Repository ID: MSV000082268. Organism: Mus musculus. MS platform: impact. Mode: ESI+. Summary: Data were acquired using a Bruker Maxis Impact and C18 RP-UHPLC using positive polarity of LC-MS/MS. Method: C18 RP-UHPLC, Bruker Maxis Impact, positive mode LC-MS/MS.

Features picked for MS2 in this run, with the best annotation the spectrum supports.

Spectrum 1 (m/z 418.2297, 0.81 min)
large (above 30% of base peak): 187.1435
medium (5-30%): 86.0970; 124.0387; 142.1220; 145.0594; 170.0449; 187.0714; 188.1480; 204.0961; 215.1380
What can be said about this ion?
Likely formula C17H31N5O7 ([M+H]+, ion C17H32N5O7+). Class: Polypeptides. (p = 0.99).
Peaks:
- 215.1380 C10H19N2O3+
- 187.1435 C9H19N2O2+
- 187.0714 C7H11N2O4+
- 170.0449 C7H8NO4+
- 142.1220 C8H16NO+
- 124.0387 C6H6NO2+
- 86.0970 C5H12N+
Structure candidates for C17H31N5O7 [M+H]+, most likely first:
- CCC(C)C(NC(=O)C(N)C(C)O)C(=O)NC(CC(N)=O)C(=O)NC(C)C(=O)O (in silico) 4%
- CC(C)CC(NC(=O)C(N)C(C)O)C(=O)NC(CC(N)=O)C(=O)NC(C)C(=O)O (in silico) 4%
- CC(C)CC(N)C(=O)NC(C(=O)NC(CC(N)=O)C(=O)NC(C)C(=O)O)C(C)O (in silico) 3%
- other 89%

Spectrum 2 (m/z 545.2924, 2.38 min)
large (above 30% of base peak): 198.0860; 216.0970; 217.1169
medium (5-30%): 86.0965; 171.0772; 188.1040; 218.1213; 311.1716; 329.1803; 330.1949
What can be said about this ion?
Likely formula C23H40N6O9 ([M+H]+, ion C23H41N6O9+). (p = 0.94).
Peaks:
- 329.1803 C13H29O9+
- 311.1716 C14H23N4O4+
- 216.0970 C8H14N3O4+
- 198.0860 C6H10N6O2+•
- 171.0772 C7H11N2O3+
- 86.0965 C5H12N+
Structure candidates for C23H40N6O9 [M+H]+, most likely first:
- CC(C)CC(NC(=O)C(NC(=O)C(N)CC(N)=O)C(C)O)C(=O)N1CCCC1C(=O)NC(C(=O)O)C(C)O 8%
- CCC(C)C(NC(=O)C(NC(=O)C(N)CC(N)=O)C(C)O)C(=O)N1CCCC1C(=O)NC(C(=O)O)C(C)O (in silico) 3%
- other 89%

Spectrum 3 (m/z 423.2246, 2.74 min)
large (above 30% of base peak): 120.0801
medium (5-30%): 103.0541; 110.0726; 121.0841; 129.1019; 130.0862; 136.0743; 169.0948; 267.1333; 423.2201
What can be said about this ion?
Likely formula C20H30N4O6 ([M+H]+, ion C20H31N4O6+). (p = 0.95).
Peaks:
- 423.2201 precursor
- 267.1333 C13H19N2O4+ (loss of C7H12N2O2)
- 130.0862 C6H12NO2+
- 129.1019 C6H13N2O+
- 120.0801 C8H10N+
- 103.0541 C8H7+
Structure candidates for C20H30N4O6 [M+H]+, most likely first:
- CC(C)C(NC(=O)CN)C(=O)NC(Cc1ccccc1)C(=O)NC(C(=O)O)C(C)O (in silico) 17%
- other 83%

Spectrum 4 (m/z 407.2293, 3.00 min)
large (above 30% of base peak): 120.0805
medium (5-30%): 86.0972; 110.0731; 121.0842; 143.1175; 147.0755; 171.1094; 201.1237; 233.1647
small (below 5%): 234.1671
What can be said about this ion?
Likely formula C20H30N4O5 ([M+H]+, ion C20H31N4O5+). Class: Polypeptides. (p = 0.96).
Peaks:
- 233.1647 C14H21N2O+ (loss of C6H10N2O4)
- 201.1237 C9H17N2O3+
- 147.0755 C5H11N2O3+
- 143.1175 C7H15N2O+
- 120.0805 C8H10N+
- 86.0972 C5H12N+
Structure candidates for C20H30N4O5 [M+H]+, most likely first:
- Phe-Leu-Gln, CC(C)CC(NC(=O)C(N)Cc1ccccc1)C(=O)NC(CCC(N)=O)C(=O)O 20%
- Phe-Ile-Gln, CCC(C)C(NC(=O)C(N)Cc1ccccc1)C(=O)NC(CCC(N)=O)C(=O)O 6%
- other 74%

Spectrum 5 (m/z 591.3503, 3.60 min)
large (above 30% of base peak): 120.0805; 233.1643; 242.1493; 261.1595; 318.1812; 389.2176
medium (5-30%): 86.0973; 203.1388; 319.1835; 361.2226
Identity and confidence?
Likely formula C29H46N6O7 ([M+H]+, ion C29H47N6O7+). (p = 0.99).
Peaks:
- 389.2176 C20H29N4O4+
- 318.1812 C17H24N3O3+
- 261.1595 C15H21N2O2+
- 242.1493 C11H20N3O3+
- 233.1643 C14H21N2O+
- 203.1388 C9H19N2O3+
- 120.0805 C8H10N+
- 86.0973 C5H12N+

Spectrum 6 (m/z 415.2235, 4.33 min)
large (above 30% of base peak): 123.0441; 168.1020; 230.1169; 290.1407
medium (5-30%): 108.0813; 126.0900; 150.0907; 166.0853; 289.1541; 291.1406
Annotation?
Ion formula C23H31N2O5+; adduct and structure open. (p = 0.93).
Peaks:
- 289.1541 C16H21N2O3+ (loss of C7H10O2)
- 230.1169 C14H16NO2+ (loss of C9H15NO3)
- 168.1020 C9H14NO2+
- 166.0853 C9H12NO2+
- 150.0907 C9H12NO+
- 123.0441 C7H7O2+
- 108.0813 C7H10N+

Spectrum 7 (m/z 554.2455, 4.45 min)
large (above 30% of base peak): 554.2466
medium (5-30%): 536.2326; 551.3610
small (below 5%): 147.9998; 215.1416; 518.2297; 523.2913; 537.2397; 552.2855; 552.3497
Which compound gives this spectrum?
Unknown.

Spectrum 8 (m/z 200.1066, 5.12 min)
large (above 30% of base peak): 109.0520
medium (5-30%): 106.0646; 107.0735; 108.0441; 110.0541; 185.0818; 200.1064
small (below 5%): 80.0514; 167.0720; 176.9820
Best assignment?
Likely formula C13H13NO ([M+H]+, ion C13H14NO+). Class: Benzene and substituted derivatives. (p = 1.00).
Peaks:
- 200.1064 precursor
- 109.0520 C6H7NO+•
- 108.0441 C6H6NO+ (loss of C7H8)
- 107.0735 C7H9N+•
- 106.0646 C7H8N+ (loss of C6H6O)
